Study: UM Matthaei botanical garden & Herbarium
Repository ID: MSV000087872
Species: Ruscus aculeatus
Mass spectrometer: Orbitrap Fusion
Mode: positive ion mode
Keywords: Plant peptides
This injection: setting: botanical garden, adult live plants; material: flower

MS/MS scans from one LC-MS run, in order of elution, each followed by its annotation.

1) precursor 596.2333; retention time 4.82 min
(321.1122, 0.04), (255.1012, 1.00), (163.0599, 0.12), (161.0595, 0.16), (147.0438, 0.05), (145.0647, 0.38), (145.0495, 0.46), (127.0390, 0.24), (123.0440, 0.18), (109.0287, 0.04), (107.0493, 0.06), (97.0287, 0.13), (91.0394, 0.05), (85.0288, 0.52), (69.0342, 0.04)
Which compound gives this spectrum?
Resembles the [M+NH4]+ spectrum of 4-Allyl-o-phenylenebis(beta-D-glucopyranoside) (C=CCc1ccc(OC2OC(CO)C(O)C(O)C2O)c(OC2OC(CO)C(O)C(O)C2O)c1, m/z 492.2076); the precursor differs by +C7H4O. So [M+NH4]+ of C28H34O13. The formula is firmer than the structure.
Peaks:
  255.1012 = C16H15O3+
  163.0599 = C6H11O5+
  161.0595 = C10H9O2+
  147.0438 = C9H7O2+
  145.0647 = C10H9O+
  145.0495 = C6H9O4+
  127.0390 = C6H7O3+
  123.0440 = C7H7O2+
  109.0287 = C6H5O2+
  97.0287 = C5H5O2+
  91.0394 = C3H7O3+
  85.0288 = C4H5O2+
  69.0342 = C4H5O+

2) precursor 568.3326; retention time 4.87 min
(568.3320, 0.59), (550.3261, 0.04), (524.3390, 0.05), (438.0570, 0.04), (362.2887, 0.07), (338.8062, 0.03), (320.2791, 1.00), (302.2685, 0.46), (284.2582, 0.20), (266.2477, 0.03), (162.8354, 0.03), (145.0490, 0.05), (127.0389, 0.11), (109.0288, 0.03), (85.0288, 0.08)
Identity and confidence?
C26H50NO12+; most likely C26H49NO12 as [M+H]+. No structure assigned. Confidence 0.98.
Peaks:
  568.3320 = precursor
  320.2791 = C17H38NO4+
  302.2685 = C17H36NO3+
  284.2582 = C17H34NO2+
  145.0490 = C6H9O4+
  127.0389 = C6H7O3+
  85.0288 = C4H5O2+

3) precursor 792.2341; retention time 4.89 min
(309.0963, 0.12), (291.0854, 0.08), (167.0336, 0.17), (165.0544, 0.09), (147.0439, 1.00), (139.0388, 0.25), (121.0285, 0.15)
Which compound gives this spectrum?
C36H42NO19+; most likely C36H38O19 as [M+NH4]+. No structure assigned. Confidence 0.95.
Peaks:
  309.0963 = C15H17O7+
  167.0336 = C8H7O4+
  165.0544 = C9H9O3+
  147.0439 = C9H7O2+
  139.0388 = C7H7O3+
  121.0285 = C7H5O2+

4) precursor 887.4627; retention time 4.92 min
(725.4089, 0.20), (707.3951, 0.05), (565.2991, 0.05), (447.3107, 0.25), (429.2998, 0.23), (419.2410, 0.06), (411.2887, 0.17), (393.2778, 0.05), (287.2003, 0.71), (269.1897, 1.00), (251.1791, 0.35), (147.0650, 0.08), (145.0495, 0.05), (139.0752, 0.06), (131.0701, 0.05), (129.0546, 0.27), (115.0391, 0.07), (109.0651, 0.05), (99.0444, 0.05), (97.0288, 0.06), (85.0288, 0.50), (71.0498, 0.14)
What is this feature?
C44H71O18+; most likely C44H70O18 as [M+H]+. No structure assigned. Likely class: Steroids and steroid derivatives. Confidence 0.95.
Peaks:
  725.4089 = C38H61O13+
  447.3107 = C27H43O5+
  429.2998 = C27H41O4+
  411.2887 = C27H39O3+
  393.2778 = C27H37O2+
  287.2003 = C19H27O2+
  269.1897 = C19H25O+
  251.1791 = C19H23+
  147.0650 = C6H11O4+
  145.0495 = C6H9O4+
  139.0752 = C8H11O2+
  131.0701 = C6H11O3+
  129.0546 = C6H9O3+
  115.0391 = C5H7O3+
  109.0651 = C7H9O+
  99.0444 = C5H7O2+
  97.0288 = C5H5O2+
  85.0288 = C4H5O2+
  71.0498 = C4H7O+

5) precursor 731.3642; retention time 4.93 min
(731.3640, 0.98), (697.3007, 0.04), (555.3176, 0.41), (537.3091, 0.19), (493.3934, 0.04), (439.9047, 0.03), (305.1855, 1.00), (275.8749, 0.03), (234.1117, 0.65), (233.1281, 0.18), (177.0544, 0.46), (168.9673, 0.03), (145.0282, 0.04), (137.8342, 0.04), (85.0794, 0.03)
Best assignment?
C40H51N4O9+; most likely C40H50N4O9 as [M+H]+. No structure assigned. Likely class: Cinnamic acids and derivatives. Confidence 0.98.
Possible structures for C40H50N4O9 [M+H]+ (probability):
  COc1cc(C=CC(=O)NCCCNCCCCN(CCCNC(=O)C=Cc2ccc(O)c(OC)c2)C(=O)C=Cc2ccc(O)c(OC)c2)ccc1O (in silico): 0.21
  not listed: 0.79
Peaks:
  731.3640 = precursor
  555.3176 = C30H43N4O6+
  305.1855 = C17H25N2O3+
  234.1117 = C13H16NO3+
  233.1281 = C13H17N2O2+
  177.0544 = C10H9O3+

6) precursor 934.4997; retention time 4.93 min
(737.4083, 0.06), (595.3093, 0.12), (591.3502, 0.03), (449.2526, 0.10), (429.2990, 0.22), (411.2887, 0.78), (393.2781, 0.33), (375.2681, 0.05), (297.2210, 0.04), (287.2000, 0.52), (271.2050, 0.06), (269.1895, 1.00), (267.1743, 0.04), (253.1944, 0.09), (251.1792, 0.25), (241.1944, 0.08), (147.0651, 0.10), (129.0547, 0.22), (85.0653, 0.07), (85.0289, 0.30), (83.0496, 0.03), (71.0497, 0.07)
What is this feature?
C45H76NO19+; most likely C45H72O19 as [M+NH4]+. No structure assigned. Likely class: Steroids and steroid derivatives. Confidence 0.98.
Peaks:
  449.2526 = C25H37O7+
  429.2990 = C27H41O4+
  411.2887 = C27H39O3+
  393.2781 = C27H37O2+
  375.2681 = C27H35O+
  287.2000 = C19H27O2+
  271.2050 = C19H27O+
  269.1895 = C19H25O+
  253.1944 = C19H25+
  251.1792 = C19H23+
  241.1944 = C18H25+
  147.0651 = C6H11O4+
  129.0547 = C6H9O3+
  85.0653 = C5H9O+
  85.0289 = C4H5O2+
  71.0497 = C4H7O+

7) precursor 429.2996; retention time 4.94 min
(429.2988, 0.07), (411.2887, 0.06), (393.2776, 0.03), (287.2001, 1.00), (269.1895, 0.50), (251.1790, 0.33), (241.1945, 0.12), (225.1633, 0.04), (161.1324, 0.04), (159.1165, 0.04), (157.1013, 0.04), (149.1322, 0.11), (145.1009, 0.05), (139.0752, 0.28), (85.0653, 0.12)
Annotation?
Composition C27H41O4+; not identified further. May be an in-source fragment. Confidence 1.00.
Peaks:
  429.2988 = precursor
  411.2887 = C27H39O3+ (H2O lost)
  287.2001 = C19H27O2+
  269.1895 = C19H25O+
  251.1790 = C19H23+
  241.1945 = C18H25+
  149.1322 = C11H17+
  145.1009 = C11H13+
  139.0752 = C8H11O2+
  85.0653 = C5H9O+

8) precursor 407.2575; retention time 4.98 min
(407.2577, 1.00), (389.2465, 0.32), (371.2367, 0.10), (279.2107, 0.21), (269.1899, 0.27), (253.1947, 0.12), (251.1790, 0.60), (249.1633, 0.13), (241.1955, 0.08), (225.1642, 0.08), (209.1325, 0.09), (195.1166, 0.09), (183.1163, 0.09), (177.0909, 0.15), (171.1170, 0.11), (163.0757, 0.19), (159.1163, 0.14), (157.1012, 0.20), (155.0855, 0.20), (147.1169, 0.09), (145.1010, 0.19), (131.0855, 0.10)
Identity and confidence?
Composition C27H35O3+; not identified further. Confidence 0.99.
Peaks:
  407.2577 = precursor
  389.2465 = C27H33O2+ (H2O lost)
  371.2367 = C27H31O+ (2 H2O lost)
  279.2107 = C21H27+
  269.1899 = C19H25O+
  253.1947 = C19H25+
  251.1790 = C19H23+
  249.1633 = C19H21+
  241.1955 = C18H25+
  225.1642 = C17H21+
  209.1325 = C16H17+
  195.1166 = C15H15+
  183.1163 = C14H15+
  177.0909 = C11H13O2+
  171.1170 = C13H15+
  163.0757 = C10H11O2+
  159.1163 = C12H15+
  157.1012 = C12H13+
  155.0855 = C12H11+
  147.1169 = C11H15+
  145.1010 = C11H13+
  131.0855 = C10H11+

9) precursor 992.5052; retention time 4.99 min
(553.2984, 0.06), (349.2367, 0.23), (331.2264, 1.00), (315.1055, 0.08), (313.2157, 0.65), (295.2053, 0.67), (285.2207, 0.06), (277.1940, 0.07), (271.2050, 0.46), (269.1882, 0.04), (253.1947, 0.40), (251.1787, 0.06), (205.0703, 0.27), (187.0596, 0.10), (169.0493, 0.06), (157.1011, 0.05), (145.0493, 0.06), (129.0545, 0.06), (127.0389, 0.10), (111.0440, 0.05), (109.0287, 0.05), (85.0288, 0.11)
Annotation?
C47H78NO21+; most likely C47H74O21 as [M+NH4]+. No structure assigned. Likely class: Steroids and steroid derivatives. Confidence 0.98.
Peaks:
  349.2367 = C21H33O4+
  331.2264 = C21H31O3+
  313.2157 = C21H29O2+
  295.2053 = C21H27O+
  285.2207 = C20H29O+
  271.2050 = C19H27O+
  253.1947 = C19H25+
  251.1787 = C19H23+
  205.0703 = C8H13O6+
  187.0596 = C8H11O5+
  169.0493 = C8H9O4+
  157.1011 = C12H13+
  145.0493 = C6H9O4+
  129.0545 = C6H9O3+
  127.0389 = C6H7O3+
  111.0440 = C6H7O2+
  109.0287 = C6H5O2+
  85.0288 = C4H5O2+

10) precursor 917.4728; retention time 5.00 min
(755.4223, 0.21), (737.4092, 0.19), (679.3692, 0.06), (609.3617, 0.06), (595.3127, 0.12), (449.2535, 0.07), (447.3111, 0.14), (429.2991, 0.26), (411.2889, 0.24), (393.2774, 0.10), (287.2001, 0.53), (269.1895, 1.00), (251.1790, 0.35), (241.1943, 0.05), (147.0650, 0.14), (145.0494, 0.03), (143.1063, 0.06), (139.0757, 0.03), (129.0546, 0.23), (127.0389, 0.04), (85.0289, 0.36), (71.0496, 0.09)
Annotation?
C45H73O19+; most likely C45H72O19 as [M+H]+. No structure assigned. Likely class: Steroids and steroid derivatives. Confidence 0.92.
Peaks:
  755.4223 = C39H63O14+
  737.4092 = C39H61O13+
  679.3692 = C36H55O12+
  609.3617 = C33H53O10+
  595.3127 = C31H47O11+
  449.2535 = C25H37O7+
  447.3111 = C27H43O5+
  429.2991 = C27H41O4+
  411.2889 = C27H39O3+
  287.2001 = C19H27O2+
  269.1895 = C19H25O+
  251.1790 = C19H23+
  241.1943 = C18H25+
  147.0650 = C6H11O4+
  143.1063 = C8H15O2+
  129.0546 = C6H9O3+
  85.0289 = C4H5O2+
  71.0496 = C4H7O+

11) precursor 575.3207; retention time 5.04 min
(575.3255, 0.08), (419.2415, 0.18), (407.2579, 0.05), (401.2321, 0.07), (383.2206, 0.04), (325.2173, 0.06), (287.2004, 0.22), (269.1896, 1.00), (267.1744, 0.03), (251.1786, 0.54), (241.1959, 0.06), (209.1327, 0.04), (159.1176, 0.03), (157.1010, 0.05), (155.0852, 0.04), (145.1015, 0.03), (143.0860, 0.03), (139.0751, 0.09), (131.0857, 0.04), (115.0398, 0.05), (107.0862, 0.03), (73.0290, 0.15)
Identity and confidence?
Composition C32H47O9+; not identified further. Likely class: Steroids and steroid derivatives. Confidence 0.99.
Peaks:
  575.3255 = precursor
  407.2579 = C27H35O3+
  401.2321 = C24H33O5+
  325.2173 = C22H29O2+
  287.2004 = C19H27O2+
  269.1896 = C19H25O+
  251.1786 = C19H23+
  241.1959 = C18H25+
  209.1327 = C16H17+
  157.1010 = C12H13+
  139.0751 = C8H11O2+
  131.0857 = C10H11+
  115.0398 = C5H7O3+
  73.0290 = C3H5O2+

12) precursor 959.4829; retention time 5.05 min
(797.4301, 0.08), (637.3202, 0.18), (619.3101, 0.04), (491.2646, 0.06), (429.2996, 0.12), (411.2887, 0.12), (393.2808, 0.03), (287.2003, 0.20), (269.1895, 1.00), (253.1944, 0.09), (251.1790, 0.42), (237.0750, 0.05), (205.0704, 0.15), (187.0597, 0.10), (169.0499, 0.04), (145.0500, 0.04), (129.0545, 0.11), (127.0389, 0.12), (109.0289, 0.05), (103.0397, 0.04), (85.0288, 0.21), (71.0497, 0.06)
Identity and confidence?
C47H75O20+; most likely C47H74O20 as [M+H]+. No structure assigned. Likely class: Steroids and steroid derivatives. Confidence 0.96.
Peaks:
  797.4301 = C41H65O15+
  637.3202 = C33H49O12+
  619.3101 = C33H47O11+
  491.2646 = C27H39O8+
  429.2996 = C27H41O4+
  411.2887 = C27H39O3+
  287.2003 = C19H27O2+
  269.1895 = C19H25O+
  253.1944 = C19H25+
  251.1790 = C19H23+
  237.0750 = C12H13O5+
  205.0704 = C8H13O6+
  187.0597 = C8H11O5+
  169.0499 = C8H9O4+
  145.0500 = C6H9O4+
  129.0545 = C6H9O3+
  127.0389 = C6H7O3+
  109.0289 = C6H5O2+
  85.0288 = C4H5O2+
  71.0497 = C4H7O+

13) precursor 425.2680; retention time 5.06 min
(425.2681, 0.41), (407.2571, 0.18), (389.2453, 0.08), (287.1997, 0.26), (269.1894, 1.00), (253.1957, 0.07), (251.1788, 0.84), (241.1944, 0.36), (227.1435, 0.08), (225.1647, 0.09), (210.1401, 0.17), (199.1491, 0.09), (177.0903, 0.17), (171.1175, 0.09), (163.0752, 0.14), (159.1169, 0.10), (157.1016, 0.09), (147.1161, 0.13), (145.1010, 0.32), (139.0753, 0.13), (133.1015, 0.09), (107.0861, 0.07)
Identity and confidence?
Composition C27H37O4+; not identified further. Confidence 0.99.
Peaks:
  425.2681 = precursor
  407.2571 = C27H35O3+ (H2O lost)
  269.1894 = C19H25O+
  253.1957 = C19H25+
  251.1788 = C19H23+
  241.1944 = C18H25+
  227.1435 = C16H19O+
  225.1647 = C17H21+
  210.1401 = C16H18+•
  199.1491 = C15H19+
  177.0903 = C11H13O2+
  171.1175 = C13H15+
  163.0752 = C10H11O2+
  159.1169 = C12H15+
  157.1016 = C12H13+
  147.1161 = C11H15+
  145.1010 = C11H13+
  139.0753 = C8H11O2+
  133.1015 = C10H13+
  107.0861 = C8H11+

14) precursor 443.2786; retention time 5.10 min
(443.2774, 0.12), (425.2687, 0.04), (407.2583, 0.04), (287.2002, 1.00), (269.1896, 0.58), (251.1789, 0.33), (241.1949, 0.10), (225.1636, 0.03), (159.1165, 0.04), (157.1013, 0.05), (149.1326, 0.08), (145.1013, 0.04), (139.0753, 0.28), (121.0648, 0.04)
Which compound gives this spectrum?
Composition C27H39O5+; not identified further. Confidence 1.00.
Peaks:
  443.2774 = precursor
  407.2583 = C27H35O3+ (2 H2O lost)
  287.2002 = C19H27O2+
  269.1896 = C19H25O+
  251.1789 = C19H23+
  241.1949 = C18H25+
  159.1165 = C12H15+
  157.1013 = C12H13+
  149.1326 = C11H17+
  145.1013 = C11H13+
  139.0753 = C8H11O2+
  121.0648 = C8H9O+

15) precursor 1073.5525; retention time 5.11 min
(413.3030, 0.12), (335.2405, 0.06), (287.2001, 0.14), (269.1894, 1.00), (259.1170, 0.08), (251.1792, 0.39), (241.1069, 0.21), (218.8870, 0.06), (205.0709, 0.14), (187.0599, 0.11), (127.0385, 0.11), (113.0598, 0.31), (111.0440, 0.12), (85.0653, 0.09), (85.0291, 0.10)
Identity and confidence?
Composition C53H85O22+; not identified further. Likely class: Steroids and steroid derivatives. Confidence 0.98.
Peaks:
  287.2001 = C19H27O2+
  269.1894 = C19H25O+
  259.1170 = C12H19O6+
  251.1792 = C19H23+
  241.1069 = C12H17O5+
  205.0709 = C8H13O6+
  187.0599 = C8H11O5+
  127.0385 = C6H7O3+
  113.0598 = C6H9O2+
  111.0440 = C6H7O2+
  85.0653 = C5H9O+
  85.0291 = C4H5O2+

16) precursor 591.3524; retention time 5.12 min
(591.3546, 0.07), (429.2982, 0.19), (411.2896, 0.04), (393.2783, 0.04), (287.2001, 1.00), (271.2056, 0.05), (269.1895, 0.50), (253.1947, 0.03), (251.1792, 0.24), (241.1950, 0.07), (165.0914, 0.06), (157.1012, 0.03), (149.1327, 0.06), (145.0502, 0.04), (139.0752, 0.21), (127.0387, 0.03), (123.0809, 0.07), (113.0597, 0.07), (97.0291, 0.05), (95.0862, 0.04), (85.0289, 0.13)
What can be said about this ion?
Composition C33H51O9+; not identified further. Likely class: Steroids and steroid derivatives. Confidence 1.00.
Peaks:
  591.3546 = precursor
  393.2783 = C27H37O2+
  287.2001 = C19H27O2+
  271.2056 = C19H27O+
  269.1895 = C19H25O+
  251.1792 = C19H23+
  241.1950 = C18H25+
  165.0914 = C10H13O2+
  149.1327 = C11H17+
  145.0502 = C6H9O4+
  139.0752 = C8H11O2+
  123.0809 = C8H11O+
  113.0597 = C6H9O2+
  97.0291 = C5H5O2+
  85.0289 = C4H5O2+

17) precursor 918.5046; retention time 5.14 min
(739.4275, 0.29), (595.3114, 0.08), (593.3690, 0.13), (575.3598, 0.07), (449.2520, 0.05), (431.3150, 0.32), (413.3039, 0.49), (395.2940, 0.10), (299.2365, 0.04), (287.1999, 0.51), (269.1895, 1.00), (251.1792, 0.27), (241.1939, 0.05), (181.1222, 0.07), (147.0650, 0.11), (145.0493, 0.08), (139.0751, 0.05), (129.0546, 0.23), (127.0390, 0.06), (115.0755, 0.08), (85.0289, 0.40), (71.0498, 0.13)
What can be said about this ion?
C45H76NO18+; most likely C45H72O18 as [M+NH4]+. No structure assigned. Likely class: Steroids and steroid derivatives. Confidence 0.99.
Possible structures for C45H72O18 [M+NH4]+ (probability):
  CC1CCC2(OC1)OC1CC3C4CC=C5CC(OC6OC(CO)C(O)C(OC7OC(CO)C(O)C(O)C7O)C6OC6OC(C)C(O)C(O)C6O)CC(O)C5(C)C4CCC3(C)C1C2C: 0.18
  CC1CCC2(OC1)OC1CC3C4CC=C5CC(OC6OC(C)C(O)C(O)C6OC6OC(CO)C(O)C(OC7OC(CO)C(O)C(O)C7O)C6O)CCC5(C)C4CCC3(C)C1(O)C2C: 0.04
  not listed: 0.78
Peaks:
  739.4275 = C39H63O13+
  595.3114 = C31H47O11+
  593.3690 = C33H53O9+
  575.3598 = C33H51O8+
  431.3150 = C27H43O4+
  413.3039 = C27H41O3+
  395.2940 = C27H39O2+
  299.2365 = C21H31O+
  287.1999 = C19H27O2+
  269.1895 = C19H25O+
  251.1792 = C19H23+
  181.1222 = C11H17O2+
  147.0650 = C6H11O4+
  145.0493 = C6H9O4+
  139.0751 = C8H11O2+
  129.0546 = C6H9O3+
  127.0390 = C6H7O3+
  115.0755 = C6H11O2+
  85.0289 = C4H5O2+
  71.0498 = C4H7O+

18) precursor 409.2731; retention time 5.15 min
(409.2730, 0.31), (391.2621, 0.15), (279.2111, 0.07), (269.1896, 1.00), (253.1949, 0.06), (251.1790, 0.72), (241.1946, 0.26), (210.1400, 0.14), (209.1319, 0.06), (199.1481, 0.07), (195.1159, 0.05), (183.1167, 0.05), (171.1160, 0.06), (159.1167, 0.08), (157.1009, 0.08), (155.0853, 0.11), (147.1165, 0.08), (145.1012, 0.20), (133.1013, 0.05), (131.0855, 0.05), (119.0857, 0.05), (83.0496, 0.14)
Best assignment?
Composition C27H37O3+; not identified further. Confidence 1.00.
Peaks:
  409.2730 = precursor
  391.2621 = C27H35O2+ (H2O lost)
  279.2111 = C21H27+
  269.1896 = C19H25O+
  253.1949 = C19H25+
  251.1790 = C19H23+
  241.1946 = C18H25+
  210.1400 = C16H18+•
  209.1319 = C16H17+
  199.1481 = C15H19+
  183.1167 = C14H15+
  171.1160 = C13H15+
  159.1167 = C12H15+
  157.1009 = C12H13+
  155.0853 = C12H11+
  147.1165 = C11H15+
  145.1012 = C11H13+
  133.1013 = C10H13+
  131.0855 = C10H11+
  119.0857 = C9H11+
  83.0496 = C5H7O+

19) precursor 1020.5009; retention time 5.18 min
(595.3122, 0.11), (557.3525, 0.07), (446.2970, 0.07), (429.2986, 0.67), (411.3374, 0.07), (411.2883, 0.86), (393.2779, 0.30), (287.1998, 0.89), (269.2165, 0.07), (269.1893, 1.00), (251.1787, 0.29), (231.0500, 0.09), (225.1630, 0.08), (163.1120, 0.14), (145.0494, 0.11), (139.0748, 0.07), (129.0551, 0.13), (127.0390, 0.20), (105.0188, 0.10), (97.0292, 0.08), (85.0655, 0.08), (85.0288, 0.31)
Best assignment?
C48H78NO22+; most likely C48H74O22 as [M+NH4]+. No structure assigned. Likely class: Steroids and steroid derivatives. Confidence 0.97.
Peaks:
  595.3122 = C31H47O11+
  411.2883 = C27H39O3+
  393.2779 = C27H37O2+
  287.1998 = C19H27O2+
  269.1893 = C19H25O+
  251.1787 = C19H23+
  231.0500 = C9H11O7+
  225.1630 = C17H21+
  163.1120 = C11H15O+
  145.0494 = C6H9O4+
  139.0748 = C8H11O2+
  129.0551 = C6H9O3+
  127.0390 = C6H7O3+
  105.0188 = C3H5O4+
  97.0292 = C5H5O2+
  85.0655 = C5H9O+
  85.0288 = C4H5O2+

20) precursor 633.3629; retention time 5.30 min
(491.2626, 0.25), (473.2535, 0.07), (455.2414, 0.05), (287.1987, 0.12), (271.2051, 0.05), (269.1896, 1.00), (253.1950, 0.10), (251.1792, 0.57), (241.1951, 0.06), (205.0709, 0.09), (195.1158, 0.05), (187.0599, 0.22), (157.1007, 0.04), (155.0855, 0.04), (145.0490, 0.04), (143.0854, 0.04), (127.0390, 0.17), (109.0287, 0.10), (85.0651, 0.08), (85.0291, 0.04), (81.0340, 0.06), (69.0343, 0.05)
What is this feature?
C35H53O10+; most likely C35H52O10 as [M+H]+. No structure assigned. Likely class: Steroids and steroid derivatives. Confidence 0.96.
Peaks:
  491.2626 = C27H39O8+
  473.2535 = C27H37O7+
  271.2051 = C19H27O+
  269.1896 = C19H25O+
  253.1950 = C19H25+
  251.1792 = C19H23+
  241.1951 = C18H25+
  205.0709 = C8H13O6+
  187.0599 = C8H11O5+
  157.1007 = C12H13+
  155.0855 = C12H11+
  145.0490 = C6H9O4+
  143.0854 = C11H11+
  127.0390 = C6H7O3+
  109.0287 = C6H5O2+
  85.0651 = C5H9O+
  81.0340 = C5H5O+
  69.0343 = C4H5O+

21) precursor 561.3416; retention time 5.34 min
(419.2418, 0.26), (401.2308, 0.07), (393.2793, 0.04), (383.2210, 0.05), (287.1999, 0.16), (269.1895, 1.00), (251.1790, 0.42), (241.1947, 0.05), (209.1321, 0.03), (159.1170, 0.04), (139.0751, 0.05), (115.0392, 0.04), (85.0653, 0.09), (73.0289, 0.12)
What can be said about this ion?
Composition C32H49O8+; not identified further. Likely class: Steroids and steroid derivatives. Confidence 1.00.
Peaks:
  419.2418 = C24H35O6+
  383.2210 = C24H31O4+
  287.1999 = C19H27O2+
  269.1895 = C19H25O+
  251.1790 = C19H23+
  241.1947 = C18H25+
  139.0751 = C8H11O2+
  115.0392 = C5H7O3+
  85.0653 = C5H9O+
  73.0289 = C3H5O2+

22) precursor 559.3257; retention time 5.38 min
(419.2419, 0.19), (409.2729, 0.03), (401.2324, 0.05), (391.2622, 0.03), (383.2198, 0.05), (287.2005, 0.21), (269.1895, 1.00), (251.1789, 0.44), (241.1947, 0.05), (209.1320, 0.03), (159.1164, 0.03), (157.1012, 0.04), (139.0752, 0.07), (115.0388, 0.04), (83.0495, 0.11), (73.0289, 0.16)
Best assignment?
Composition C32H47O8+; not identified further. Likely class: Steroids and steroid derivatives. Confidence 0.99.
Peaks:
  419.2419 = C24H35O6+
  401.2324 = C24H33O5+
  287.2005 = C19H27O2+
  269.1895 = C19H25O+
  251.1789 = C19H23+
  241.1947 = C18H25+
  139.0752 = C8H11O2+
  83.0495 = C5H7O+
  73.0289 = C3H5O2+

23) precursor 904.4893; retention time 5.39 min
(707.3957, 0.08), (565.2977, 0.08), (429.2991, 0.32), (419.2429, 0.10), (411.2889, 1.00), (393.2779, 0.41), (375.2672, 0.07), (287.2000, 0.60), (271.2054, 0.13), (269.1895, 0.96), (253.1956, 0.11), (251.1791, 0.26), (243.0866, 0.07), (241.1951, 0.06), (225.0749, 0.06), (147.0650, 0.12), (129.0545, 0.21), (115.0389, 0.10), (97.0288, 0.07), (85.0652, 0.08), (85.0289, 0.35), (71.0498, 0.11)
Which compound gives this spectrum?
C44H74NO18+; most likely C44H70O18 as [M+NH4]+. No structure assigned. Likely class: Steroids and steroid derivatives. Confidence 0.99.
Peaks:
  429.2991 = C27H41O4+
  419.2429 = C24H35O6+
  411.2889 = C27H39O3+
  393.2779 = C27H37O2+
  287.2000 = C19H27O2+
  271.2054 = C19H27O+
  269.1895 = C19H25O+
  253.1956 = C19H25+
  251.1791 = C19H23+
  243.0866 = C11H15O6+
  241.1951 = C18H25+
  147.0650 = C6H11O4+
  129.0545 = C6H9O3+
  115.0389 = C5H7O3+
  97.0288 = C5H5O2+
  85.0652 = C5H9O+
  85.0289 = C4H5O2+
  71.0498 = C4H7O+

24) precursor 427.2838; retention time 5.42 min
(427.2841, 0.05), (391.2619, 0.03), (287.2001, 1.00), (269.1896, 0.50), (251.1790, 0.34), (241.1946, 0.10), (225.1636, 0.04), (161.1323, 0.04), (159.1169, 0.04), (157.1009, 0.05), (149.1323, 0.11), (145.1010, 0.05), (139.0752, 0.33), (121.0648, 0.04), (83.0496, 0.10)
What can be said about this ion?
Composition C27H39O4+; not identified further. Likely class: Steroids and steroid derivatives. Confidence 1.00.
Peaks:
  427.2841 = precursor
  287.2001 = C19H27O2+
  269.1896 = C19H25O+
  251.1790 = C19H23+
  241.1946 = C18H25+
  161.1323 = C12H17+
  157.1009 = C12H13+
  149.1323 = C11H17+
  145.1010 = C11H13+
  139.0752 = C8H11O2+
  121.0648 = C8H9O+
  83.0496 = C5H7O+

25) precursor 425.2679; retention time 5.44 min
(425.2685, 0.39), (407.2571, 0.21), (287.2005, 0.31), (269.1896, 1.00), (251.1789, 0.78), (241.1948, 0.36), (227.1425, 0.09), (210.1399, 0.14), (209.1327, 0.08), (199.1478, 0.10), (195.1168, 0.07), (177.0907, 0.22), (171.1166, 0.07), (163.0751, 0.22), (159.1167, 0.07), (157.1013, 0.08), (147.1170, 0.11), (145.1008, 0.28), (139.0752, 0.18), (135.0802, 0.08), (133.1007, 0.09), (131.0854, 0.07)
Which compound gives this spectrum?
Composition C27H37O4+; not identified further. May be an in-source fragment. Confidence 0.99.
Peaks:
  425.2685 = precursor
  407.2571 = C27H35O3+ (H2O lost)
  287.2005 = C19H27O2+
  269.1896 = C19H25O+
  251.1789 = C19H23+
  241.1948 = C18H25+
  227.1425 = C16H19O+
  210.1399 = C16H18+•
  209.1327 = C16H17+
  199.1478 = C15H19+
  195.1168 = C15H15+
  177.0907 = C11H13O2+
  171.1166 = C13H15+
  163.0751 = C10H11O2+
  159.1167 = C12H15+
  157.1013 = C12H13+
  147.1170 = C11H15+
  145.1008 = C11H13+
  139.0752 = C8H11O2+
  135.0802 = C9H11O+
  133.1007 = C10H13+
  131.0854 = C10H11+
